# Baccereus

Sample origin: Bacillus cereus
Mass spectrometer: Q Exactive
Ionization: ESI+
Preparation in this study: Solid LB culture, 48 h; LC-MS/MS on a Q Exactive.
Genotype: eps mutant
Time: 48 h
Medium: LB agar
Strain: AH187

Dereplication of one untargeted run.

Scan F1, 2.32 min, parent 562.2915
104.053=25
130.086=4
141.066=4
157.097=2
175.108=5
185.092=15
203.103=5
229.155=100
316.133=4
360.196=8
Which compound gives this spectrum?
C24H44N5O8S+; most likely C24H43N5O8S as [M+H]+. No structure assigned.
Ranked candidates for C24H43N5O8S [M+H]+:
  CSCCC(NC(=O)C(NC(=O)C(N)C(C)O)C(C)O)C(=O)N1CCCC1C(=O)NC(CC(C)C)C(=O)O (in silico): 0.07
  CCC(C)C(NC(=O)C1CCCN1C(=O)C(CCSC)NC(=O)C(NC(=O)C(N)C(C)O)C(C)O)C(=O)O (in silico): 0.05
  other: 0.88
Peak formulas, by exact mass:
  104.053 = C4H10NS+
  130.086 = C6H12NO2+
  175.108 = C7H15N2O3+
  185.092 = C8H13N2O3+
  203.103 = C8H15N2O4+
  229.155 = C11H21N2O3+
  316.133 = C13H22N3O4S+
  360.196 = C16H30N3O4S+

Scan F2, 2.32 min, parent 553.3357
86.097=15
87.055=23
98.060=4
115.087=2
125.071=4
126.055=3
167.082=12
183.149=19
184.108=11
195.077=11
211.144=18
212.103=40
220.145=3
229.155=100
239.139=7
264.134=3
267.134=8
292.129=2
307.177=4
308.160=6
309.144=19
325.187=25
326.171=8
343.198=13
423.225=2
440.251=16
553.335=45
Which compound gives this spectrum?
C26H45N6O7+; most likely C26H44N6O7 as [M+H]+. No structure assigned.
Peak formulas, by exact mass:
  86.097 = C5H12N+
  87.055 = C3H7N2O+
  167.082 = C8H11N2O2+
  183.149 = C10H19N2O+
  184.108 = C8H14N3O2+
  195.077 = C9H11N2O3+
  211.144 = C11H19N2O2+
  212.103 = C9H14N3O3+
  229.155 = C11H21N2O3+
  239.139 = C12H19N2O3+
  267.134 = C13H19N2O4+
  308.160 = C15H22N3O4+
  309.144 = C15H21N2O5+
  325.187 = C15H25N4O4+
  326.171 = C15H24N3O5+
  343.198 = C15H27N4O5+
  440.251 = C20H34N5O6+
  553.335 = C26H45N6O7+ precursor

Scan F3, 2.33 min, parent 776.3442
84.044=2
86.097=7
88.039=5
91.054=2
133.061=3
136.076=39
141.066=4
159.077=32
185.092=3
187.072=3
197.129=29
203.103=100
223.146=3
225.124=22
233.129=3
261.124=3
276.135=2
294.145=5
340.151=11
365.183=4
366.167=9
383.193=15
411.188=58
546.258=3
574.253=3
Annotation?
C35H50N7O13+; most likely C35H49N7O13 as [M+H]+. No structure assigned. Class: Polypeptides.
Ranked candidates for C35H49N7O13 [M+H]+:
  CC(C)CC(NC(=O)C1CCC(=O)N1)C(=O)NC(CC(=O)O)C(=O)NC(C)C(=O)NC(Cc1ccc(O)cc1)C(=O)N1CCCC1C(=O)NC(CO)C(=O)O (in silico): 0.10
  other: 0.90
Peak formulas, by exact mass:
  86.097 = C5H12N+
  88.039 = C3H6NO2+
  136.076 = C8H10NO+
  141.066 = C6H9N2O2+
  159.077 = C6H11N2O3+
  197.129 = C10H17N2O2+
  203.103 = C8H15N2O4+
  225.124 = C11H17N2O3+
  294.145 = C14H20N3O4+
  365.183 = C17H25N4O5+
  383.193 = C17H27N4O6+

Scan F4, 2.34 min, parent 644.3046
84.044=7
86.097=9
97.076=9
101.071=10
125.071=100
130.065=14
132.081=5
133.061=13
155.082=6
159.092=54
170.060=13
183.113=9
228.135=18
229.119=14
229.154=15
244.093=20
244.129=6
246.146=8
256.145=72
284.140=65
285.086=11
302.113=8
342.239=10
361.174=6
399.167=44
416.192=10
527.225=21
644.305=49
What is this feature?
C30H42N7O9+; most likely C30H41N7O9 as [M+H]+. No structure assigned. Class: Polypeptides.
Ranked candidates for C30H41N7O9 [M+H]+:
  CC(C)C(NC(=O)C(CCC(N)=O)NC(=O)C(CC(=O)O)NC(=O)C(Cc1c[nH]c2ccccc12)NC(=O)C1CCCN1)C(=O)O (in silico): 0.20
  other: 0.80
Peak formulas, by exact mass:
  84.044 = C4H6NO+
  86.097 = C5H12N+
  97.076 = C5H9N2+
  101.071 = C4H9N2O+
  125.071 = C6H9N2O+
  130.065 = C9H8N+
  132.081 = C9H10N+
  133.061 = C4H9N2O3+
  155.082 = C7H11N2O2+
  159.092 = C10H11N2+
  170.060 = C11H8NO+
  183.113 = C9H15N2O2+
  228.135 = C10H18N3O3+
  229.154 = C11H21N2O3+
  244.093 = C9H14N3O5+
  244.129 = C10H18N3O4+
  256.145 = C15H18N3O+
  284.140 = C16H18N3O2+
  302.113 = C15H16N3O4+
  527.225 = C25H31N6O7+
  644.305 = C30H42N7O9+ precursor

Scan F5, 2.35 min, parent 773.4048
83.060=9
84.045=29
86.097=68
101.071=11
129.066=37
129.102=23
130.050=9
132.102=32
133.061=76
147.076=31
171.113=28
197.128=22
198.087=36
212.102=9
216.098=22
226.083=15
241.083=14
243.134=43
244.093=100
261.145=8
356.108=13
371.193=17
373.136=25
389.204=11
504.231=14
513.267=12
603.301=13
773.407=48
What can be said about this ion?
C33H57N8O13+; most likely C33H56N8O13 as [M+H]+. No structure assigned.
Peak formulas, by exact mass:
  83.060 = C4H7N2+
  84.045 = C4H6NO+
  86.097 = C5H12N+
  101.071 = C4H9N2O+
  129.066 = C5H9N2O2+
  129.102 = C6H13N2O+
  130.050 = C5H8NO3+
  132.102 = C6H14NO2+
  133.061 = C4H9N2O3+
  147.076 = C5H11N2O3+
  171.113 = C8H15N2O2+
  197.128 = C10H17N2O2+
  198.087 = C8H12N3O3+
  212.102 = C9H14N3O3+
  216.098 = C8H14N3O4+
  243.134 = C11H19N2O4+
  244.093 = C9H14N3O5+
  261.145 = C11H21N2O5+
  504.231 = C20H34N5O10+
  773.407 = C33H57N8O13+ precursor

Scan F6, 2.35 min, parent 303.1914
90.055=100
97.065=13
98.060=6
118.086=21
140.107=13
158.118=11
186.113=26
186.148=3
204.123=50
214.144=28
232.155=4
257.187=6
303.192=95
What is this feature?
C14H27N2O5+; most likely C14H26N2O5 as [M+H]+. No structure assigned. Class: Carboxylic acids and derivatives.
Peak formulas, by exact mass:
  90.055 = C3H8NO2+
  97.065 = C6H9O+
  98.060 = C5H8NO+
  118.086 = C5H12NO2+
  140.107 = C8H14NO+
  158.118 = C8H16NO2+
  186.113 = C9H16NO3+
  204.123 = C9H18NO4+
  214.144 = C11H20NO3+
  257.187 = C13H25N2O3+
  303.192 = C14H27N2O5+ precursor

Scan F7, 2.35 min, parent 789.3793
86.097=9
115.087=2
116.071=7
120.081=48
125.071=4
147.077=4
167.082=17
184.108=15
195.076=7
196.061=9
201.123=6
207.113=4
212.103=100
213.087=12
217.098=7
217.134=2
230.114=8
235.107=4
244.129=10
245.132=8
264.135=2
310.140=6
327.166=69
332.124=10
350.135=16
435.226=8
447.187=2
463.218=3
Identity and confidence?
C36H53N8O12+; most likely C36H52N8O12 as [M+H]+. No structure assigned. Class: Polypeptides.
Peak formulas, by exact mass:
  86.097 = C5H12N+
  116.071 = C5H10NO2+
  120.081 = C8H10N+
  147.077 = C5H11N2O3+
  167.082 = C8H11N2O2+
  184.108 = C8H14N3O2+
  195.076 = C9H11N2O3+
  196.061 = C9H10NO4+
  201.123 = C9H17N2O3+
  207.113 = C11H15N2O2+
  212.103 = C9H14N3O3+
  213.087 = C9H13N2O4+
  217.098 = C12H13N2O2+
  230.114 = C9H16N3O4+
  244.129 = C10H18N3O4+
  310.140 = C14H20N3O5+
  332.124 = C16H18N3O5+

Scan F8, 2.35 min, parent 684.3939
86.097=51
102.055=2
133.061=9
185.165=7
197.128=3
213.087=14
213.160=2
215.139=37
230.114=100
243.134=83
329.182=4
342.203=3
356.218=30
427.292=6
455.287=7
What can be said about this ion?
C31H54N7O10+; most likely C31H53N7O10 as [M+H]+. No structure assigned. Class: Carboxylic acids and derivatives.
Peak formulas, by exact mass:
  86.097 = C5H12N+
  133.061 = C4H9N2O3+
  185.165 = C10H21N2O+
  213.087 = C9H13N2O4+
  215.139 = C10H19N2O3+
  230.114 = C9H16N3O4+
  243.134 = C11H19N2O4+

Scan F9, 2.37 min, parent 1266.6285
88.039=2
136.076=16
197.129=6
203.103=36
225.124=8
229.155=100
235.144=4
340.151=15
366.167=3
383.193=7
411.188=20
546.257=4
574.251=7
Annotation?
Not annotated.

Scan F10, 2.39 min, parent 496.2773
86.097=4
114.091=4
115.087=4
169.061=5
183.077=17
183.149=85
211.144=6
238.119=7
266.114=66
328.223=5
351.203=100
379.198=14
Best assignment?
C23H38N5O7+; most likely C23H37N5O7 as [M+H]+. No structure assigned.
Ranked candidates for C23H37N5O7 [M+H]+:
  CCC(C)C(NC(=O)C1CCCN1C(=O)CNC(=O)C1CCC(=O)N1)C(=O)NC(C(=O)O)C(C)C (in silico): 0.15
  CC(C)CC(NC(=O)C1CCCN1C(=O)CNC(=O)C1CCC(=O)N1)C(=O)NC(C(=O)O)C(C)C (in silico): 0.04
  other: 0.81
Peak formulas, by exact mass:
  115.087 = C5H11N2O+
  169.061 = C7H9N2O3+
  183.077 = C8H11N2O3+
  183.149 = C10H19N2O+
  211.144 = C11H19N2O2+
  238.119 = C11H16N3O3+
  266.114 = C12H16N3O4+
  328.223 = C16H30N3O4+
  351.203 = C17H27N4O4+
  379.198 = C18H27N4O5+

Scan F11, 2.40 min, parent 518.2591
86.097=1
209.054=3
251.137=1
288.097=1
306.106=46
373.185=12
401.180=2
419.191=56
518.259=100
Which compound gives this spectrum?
C23H37N5NaO7+; most likely C23H37N5O7 as [M+Na]+. No structure assigned. Class: Polypeptides.
Ranked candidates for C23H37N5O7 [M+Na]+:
  CCC(C)C(NC(=O)C1CCCN1C(=O)CNC(=O)C1CCC(=O)N1)C(=O)NC(C(=O)O)C(C)C (in silico): 0.15
  CC(C)CC(NC(=O)C1CCCN1C(=O)CNC(=O)C1CCC(=O)N1)C(=O)NC(C(=O)O)C(C)C (in silico): 0.07
  other: 0.78
Peak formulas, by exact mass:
  209.054 = C7H10N2NaO4+
  306.106 = C12H17N3NaO5+
  373.185 = C17H26N4NaO4+
  401.180 = C18H26N4NaO5+
  419.191 = C18H28N4NaO6+
  518.259 = C23H37N5NaO7+ precursor

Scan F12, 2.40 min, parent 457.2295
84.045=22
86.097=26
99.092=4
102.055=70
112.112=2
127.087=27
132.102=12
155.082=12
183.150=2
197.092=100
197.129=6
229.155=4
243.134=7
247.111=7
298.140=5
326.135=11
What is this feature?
C20H33N4O8+; most likely C20H32N4O8 as [M+H]+. No structure assigned.
Peak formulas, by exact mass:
  84.045 = C4H6NO+
  86.097 = C5H12N+
  102.055 = C4H8NO2+
  127.087 = C6H11N2O+
  132.102 = C6H14NO2+
  155.082 = C7H11N2O2+
  197.092 = C9H13N2O3+
  197.129 = C10H17N2O2+
  229.155 = C11H21N2O3+
  243.134 = C11H19N2O4+
  247.111 = C18H15O+
  298.140 = C13H20N3O5+
  326.135 = C14H20N3O6+

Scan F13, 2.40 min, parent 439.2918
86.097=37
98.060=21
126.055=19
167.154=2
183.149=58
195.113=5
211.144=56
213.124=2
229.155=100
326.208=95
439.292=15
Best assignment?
C22H39N4O5+; most likely C22H38N4O5 as [M+H]+. No structure assigned. Class: Polypeptides.
Ranked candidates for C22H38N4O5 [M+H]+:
  CC(C)CC(N)C(=O)N1CCCC1C(=O)N1CCCC1C(=O)NC(CC(C)C)C(=O)O: 0.13
  CCC(C)C(N)C(=O)N1CCCC1C(=O)N1CCCC1C(=O)NC(CC(C)C)C(=O)O (in silico): 0.06
  CCC(C)C(N)C(=O)N1CCCC1C(=O)N1CCCC1C(=O)NC(C(=O)O)C(C)CC (in silico): 0.05
  CCC(C)C(NC(=O)C1CCCN1C(=O)C1CCCN1C(=O)C(N)CC(C)C)C(=O)O (in silico): 0.04
  other: 0.72
Peak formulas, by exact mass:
  86.097 = C5H12N+
  98.060 = C5H8NO+
  126.055 = C6H8NO2+
  183.149 = C10H19N2O+
  195.113 = C10H15N2O2+
  211.144 = C11H19N2O2+
  229.155 = C11H21N2O3+
  326.208 = C16H28N3O4+
  439.292 = C22H39N4O5+ precursor

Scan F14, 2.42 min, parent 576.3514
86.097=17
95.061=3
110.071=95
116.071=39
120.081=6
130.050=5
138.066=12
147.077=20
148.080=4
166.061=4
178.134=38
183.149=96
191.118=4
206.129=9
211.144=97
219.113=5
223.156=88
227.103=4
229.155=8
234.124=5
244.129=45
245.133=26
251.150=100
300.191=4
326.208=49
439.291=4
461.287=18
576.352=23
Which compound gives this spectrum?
C28H46N7O6+; most likely C28H45N7O6 as [M+H]+. No structure assigned. Class: Polypeptides.
Ranked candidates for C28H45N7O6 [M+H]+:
  CC(C)CC(NC(=O)C1CCCN1C(=O)C(CC(C)C)NC(=O)C(N)Cc1cnc[nH]1)C(=O)N1CCCC1C(=O)O: 0.30
  CC(C)CC(N)C(=O)NC(Cc1cnc[nH]1)C(=O)N1CCCC1C(=O)NC(CC(C)C)C(=O)N1CCCC1C(=O)O (in silico): 0.04
  other: 0.66
Peak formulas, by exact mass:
  86.097 = C5H12N+
  110.071 = C5H8N3+
  116.071 = C5H10NO2+
  120.081 = C8H10N+
  130.050 = C5H8NO3+
  138.066 = C6H8N3O+
  147.077 = C5H11N2O3+
  166.061 = C7H8N3O2+
  178.134 = C10H16N3+
  183.149 = C10H19N2O+
  191.118 = C11H15N2O+
  206.129 = C11H16N3O+
  211.144 = C11H19N2O2+
  219.113 = C12H15N2O2+
  223.156 = C11H19N4O+
  229.155 = C11H21N2O3+
  234.124 = C12H16N3O2+
  244.129 = C10H18N3O4+
  245.133 = C19H17+
  251.150 = C12H19N4O2+
  326.208 = C16H28N3O4+
  439.291 = C22H39N4O5+
  461.287 = C23H37N6O4+
  576.352 = C28H46N7O6+ precursor

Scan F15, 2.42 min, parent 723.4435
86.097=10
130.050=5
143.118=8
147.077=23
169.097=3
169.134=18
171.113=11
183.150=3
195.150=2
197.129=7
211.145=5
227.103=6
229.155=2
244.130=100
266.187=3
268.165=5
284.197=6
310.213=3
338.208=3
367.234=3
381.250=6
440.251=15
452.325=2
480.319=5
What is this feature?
C34H59N8O9+; most likely C34H58N8O9 as [M+H]+. No structure assigned.
Peak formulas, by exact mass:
  86.097 = C5H12N+
  130.050 = C5H8NO3+
  143.118 = C7H15N2O+
  147.077 = C5H11N2O3+
  169.134 = C9H17N2O+
  171.113 = C8H15N2O2+
  197.129 = C10H17N2O2+
  211.145 = C11H19N2O2+
  227.103 = C10H15N2O4+
  244.130 = C10H18N3O4+
  268.165 = C13H22N3O3+
  284.197 = C14H26N3O3+
  440.251 = C20H34N5O6+

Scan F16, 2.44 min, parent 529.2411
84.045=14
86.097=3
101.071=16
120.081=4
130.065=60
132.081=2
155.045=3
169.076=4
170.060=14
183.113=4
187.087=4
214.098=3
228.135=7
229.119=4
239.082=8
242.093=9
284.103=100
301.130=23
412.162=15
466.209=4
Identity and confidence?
C25H33N6O7+; most likely C25H32N6O7 as [M+H]+. No structure assigned.
Peak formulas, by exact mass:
  84.045 = C4H6NO+
  101.071 = C4H9N2O+
  120.081 = C8H10N+
  130.065 = C9H8N+
  170.060 = C11H8NO+
  228.135 = C10H18N3O3+
  239.082 = C14H11N2O2+
  242.093 = C13H12N3O2+
  284.103 = C15H14N3O3+
  412.162 = C20H22N5O5+
  466.209 = C24H28N5O5+

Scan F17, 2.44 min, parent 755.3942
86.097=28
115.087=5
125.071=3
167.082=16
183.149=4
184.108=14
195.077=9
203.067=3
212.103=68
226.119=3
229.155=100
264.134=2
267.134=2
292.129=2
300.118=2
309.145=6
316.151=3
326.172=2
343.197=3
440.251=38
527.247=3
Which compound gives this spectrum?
C33H55N8O12+; most likely C33H54N8O12 as [M+H]+. No structure assigned.
Peak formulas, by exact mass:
  86.097 = C5H12N+
  115.087 = C5H11N2O+
  167.082 = C8H11N2O2+
  184.108 = C8H14N3O2+
  195.077 = C9H11N2O3+
  212.103 = C9H14N3O3+
  229.155 = C11H21N2O3+

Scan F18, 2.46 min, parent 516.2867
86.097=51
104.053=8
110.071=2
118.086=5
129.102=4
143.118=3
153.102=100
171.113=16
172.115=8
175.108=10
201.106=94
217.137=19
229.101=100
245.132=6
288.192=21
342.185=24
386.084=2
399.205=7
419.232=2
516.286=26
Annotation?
C23H42N5O6S+; most likely C23H41N5O6S as [M+H]+. No structure assigned. Class: Polypeptides.
Ranked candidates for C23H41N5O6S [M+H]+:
  CSCCC(NC(=O)C1CCCN1)C(=O)NC(CC(C)C)C(=O)NCC(=O)NC(C(=O)O)C(C)C (in silico): 0.16
  other: 0.84
Peak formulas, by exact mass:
  86.097 = C5H12N+
  104.053 = C4H10NS+
  118.086 = C5H12NO2+
  129.102 = C6H13N2O+
  153.102 = C8H13N2O+
  171.113 = C8H15N2O2+
  175.108 = C7H15N2O3+
  201.106 = C9H17N2OS+
  217.137 = C10H21N2OS+
  288.192 = C13H26N3O4+
  342.185 = C16H28N3O3S+
  399.205 = C18H31N4O4S+
  516.286 = C23H42N5O6S+ precursor

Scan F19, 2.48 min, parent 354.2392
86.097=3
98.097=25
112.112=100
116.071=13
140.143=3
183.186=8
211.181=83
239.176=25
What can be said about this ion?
C18H32N3O4+; most likely C18H31N3O4 as [M+H]+. No structure assigned.
Peak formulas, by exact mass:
  98.097 = C6H12N+
  112.112 = C7H14N+
  116.071 = C5H10NO2+
  183.186 = C11H23N2+
  211.181 = C12H23N2O+
  239.176 = C13H23N2O2+

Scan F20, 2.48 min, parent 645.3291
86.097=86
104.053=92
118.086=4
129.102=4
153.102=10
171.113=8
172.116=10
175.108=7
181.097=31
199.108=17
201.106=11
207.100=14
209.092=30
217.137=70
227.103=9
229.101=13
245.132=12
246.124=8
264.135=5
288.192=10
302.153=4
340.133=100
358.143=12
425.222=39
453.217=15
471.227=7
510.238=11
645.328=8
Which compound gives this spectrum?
C28H49N6O9S+; most likely C28H48N6O9S as [M+H]+. No structure assigned.
Ranked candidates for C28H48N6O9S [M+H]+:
  CCC(C)C(NC(=O)C(CCSC)NC(=O)C1CCCN1C(=O)C(N)CCC(=O)O)C(=O)NCC(=O)NC(C(=O)O)C(C)C: 0.30
  CSCCC(NC(=O)C1CCCN1C(=O)C(N)CCC(=O)O)C(=O)NC(CC(C)C)C(=O)NCC(=O)NC(C(=O)O)C(C)C (in silico): 0.06
  other: 0.64
Peak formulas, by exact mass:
  86.097 = C5H12N+
  104.053 = C4H10NS+
  129.102 = C6H13N2O+
  153.102 = C8H13N2O+
  171.113 = C8H15N2O2+
  172.116 = C9H18NS+
  175.108 = C7H15N2O3+
  181.097 = C9H13N2O2+
  199.108 = C9H15N2O3+
  201.106 = C9H17N2OS+
  207.100 = C10H13N3O2+•
  209.092 = C10H13N2O3+
  217.137 = C10H21N2OS+
  227.103 = C10H15N2O4+
  246.124 = C13H16N3O2+
  264.135 = C13H18N3O3+
  288.192 = C13H26N3O4+
  358.143 = C15H24N3O5S+
  471.227 = C21H35N4O6S+
  510.238 = C23H36N5O6S+
  645.328 = C28H49N6O9S+ precursor

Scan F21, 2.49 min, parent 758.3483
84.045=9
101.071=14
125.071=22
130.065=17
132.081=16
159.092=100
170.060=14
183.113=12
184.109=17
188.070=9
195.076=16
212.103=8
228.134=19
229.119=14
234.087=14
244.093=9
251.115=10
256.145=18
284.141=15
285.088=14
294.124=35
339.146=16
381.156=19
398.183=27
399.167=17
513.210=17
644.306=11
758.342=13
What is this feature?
C34H48N9O11+; most likely C34H47N9O11 as [M+H]+. No structure assigned. Class: Polypeptides.
Ranked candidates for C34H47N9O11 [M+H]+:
  CC(C)C(NC(=O)C(CCC(N)=O)NC(=O)C(CC(=O)O)NC(=O)C(Cc1c[nH]c2ccccc12)NC(=O)C1CCCN1C(=O)C(N)CC(N)=O)C(=O)O (in silico): 0.22
  other: 0.78
Peak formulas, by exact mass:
  84.045 = C4H6NO+
  101.071 = C4H9N2O+
  125.071 = C6H9N2O+
  130.065 = C9H8N+
  132.081 = C9H10N+
  159.092 = C10H11N2+
  170.060 = C11H8NO+
  183.113 = C9H15N2O2+
  184.109 = C8H14N3O2+
  188.070 = C11H10NO2+
  195.076 = C9H11N2O3+
  212.103 = C9H14N3O3+
  228.134 = C10H18N3O3+
  234.087 = C11H12N3O3+
  244.093 = C9H14N3O5+
  256.145 = C15H18N3O+
  294.124 = C17H16N3O2+
  644.306 = C30H42N7O9+
  758.342 = C34H48N9O11+ precursor

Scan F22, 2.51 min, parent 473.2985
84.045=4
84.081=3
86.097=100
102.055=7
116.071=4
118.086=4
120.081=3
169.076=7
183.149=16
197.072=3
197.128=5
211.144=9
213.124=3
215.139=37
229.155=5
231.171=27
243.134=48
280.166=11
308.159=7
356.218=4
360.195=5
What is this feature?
C22H41N4O7+; most likely C22H40N4O7 as [M+H]+. No structure assigned.
Peak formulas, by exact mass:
  84.045 = C4H6NO+
  86.097 = C5H12N+
  102.055 = C4H8NO2+
  116.071 = C5H10NO2+
  169.076 = C11H9N2+
  183.149 = C10H19N2O+
  197.128 = C10H17N2O2+
  211.144 = C11H19N2O2+
  215.139 = C10H19N2O3+
  229.155 = C11H21N2O3+
  231.171 = C11H23N2O3+
  243.134 = C11H19N2O4+
  280.166 = C14H22N3O3+
  356.218 = C17H30N3O5+
